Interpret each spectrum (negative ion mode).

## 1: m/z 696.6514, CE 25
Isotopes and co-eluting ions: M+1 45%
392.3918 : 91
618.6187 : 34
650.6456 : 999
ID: Tentative: Cer 42:0;O2 (C42H85NO3, [M+HCOO]-). Retention time: 883 s.
Peaks: 650.6456: C42H84NO3- | 618.6187: C41H80NO2-

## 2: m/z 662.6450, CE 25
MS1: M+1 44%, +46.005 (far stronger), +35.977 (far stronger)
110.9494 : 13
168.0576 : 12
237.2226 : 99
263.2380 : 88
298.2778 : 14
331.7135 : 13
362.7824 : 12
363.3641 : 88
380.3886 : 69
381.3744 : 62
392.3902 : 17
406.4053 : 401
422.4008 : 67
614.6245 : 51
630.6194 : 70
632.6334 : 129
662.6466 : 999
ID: Composition C43H84NO3-; not identified further. Likely class: Sphingolipids. Retention time: 887 s.
Peaks: 662.6466: C43H84NO3- (precursor) | 632.6334: C42H82NO2- | 630.6194: C42H80NO2- | 614.6245: C42H80NO- | 422.4008: C27H52NO2- | 406.4053: C27H52NO- | 392.3902: C26H50NO- | 381.3744: C25H49O2- | 380.3886: C25H50NO- | 263.2380: C18H31O- | 237.2226: C16H29O-

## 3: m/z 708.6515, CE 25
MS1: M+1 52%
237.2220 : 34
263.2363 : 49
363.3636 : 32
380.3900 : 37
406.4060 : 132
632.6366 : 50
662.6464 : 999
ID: Composition C44H86NO5-; not identified further. Likely class: Sphingolipids. Retention time: 888 s.
Peaks: 662.6464: C43H84NO3- | 406.4060: C27H52NO-

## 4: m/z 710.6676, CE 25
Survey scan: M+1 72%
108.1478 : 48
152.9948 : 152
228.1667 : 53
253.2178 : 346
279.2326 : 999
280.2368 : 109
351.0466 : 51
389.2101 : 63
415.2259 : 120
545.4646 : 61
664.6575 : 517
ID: [M+HCOO]- of Cer 43:0;O2, C43H87NO3. Retention time: 905 s.
Peaks: 279.2326: C18H31O2- | 253.2178: C16H29O2-

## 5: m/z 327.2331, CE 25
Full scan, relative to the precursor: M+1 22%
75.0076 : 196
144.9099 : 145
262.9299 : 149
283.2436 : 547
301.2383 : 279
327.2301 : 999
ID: Unknown. Retention time: 907 s.

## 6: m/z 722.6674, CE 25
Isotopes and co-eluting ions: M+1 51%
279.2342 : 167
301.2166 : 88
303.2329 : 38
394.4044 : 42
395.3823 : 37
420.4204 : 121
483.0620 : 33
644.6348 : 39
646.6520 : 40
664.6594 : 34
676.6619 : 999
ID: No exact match. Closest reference: Cer 44:1;O3 ([M+HCOO]- 738.6617), shifted by -15.9949 (-O). Likely C44H87NO3, observed as [M+HCOO]-. The link is tentative. Retention time: 912 s.
Peaks: 676.6619: C44H86NO3- | 646.6520: C43H84NO2- | 644.6348: C43H82NO2- | 420.4204: C28H54NO- | 394.4044: C26H52NO-

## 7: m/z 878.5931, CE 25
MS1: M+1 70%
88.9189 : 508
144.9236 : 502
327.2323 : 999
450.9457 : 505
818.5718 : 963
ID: Composition C49H85NO10P-; not identified further. Likely class: Glycerophospholipids. Retention time: 951 s.
Peaks: 818.5718: C47H81NO8P- | 327.2323: C22H31O2-

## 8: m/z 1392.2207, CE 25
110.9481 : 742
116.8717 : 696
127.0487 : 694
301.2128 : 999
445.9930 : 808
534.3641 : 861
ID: No annotation. Retention time: 1034 s.

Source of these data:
Source: Mus musculus
Acquired on: Thermo Q Exactive Plus Orbitrap
Material: liver
Method: negative mode, reversed phase C18
Treatment: 24 h fasting, no NAC
Genotype: wild type
Sample: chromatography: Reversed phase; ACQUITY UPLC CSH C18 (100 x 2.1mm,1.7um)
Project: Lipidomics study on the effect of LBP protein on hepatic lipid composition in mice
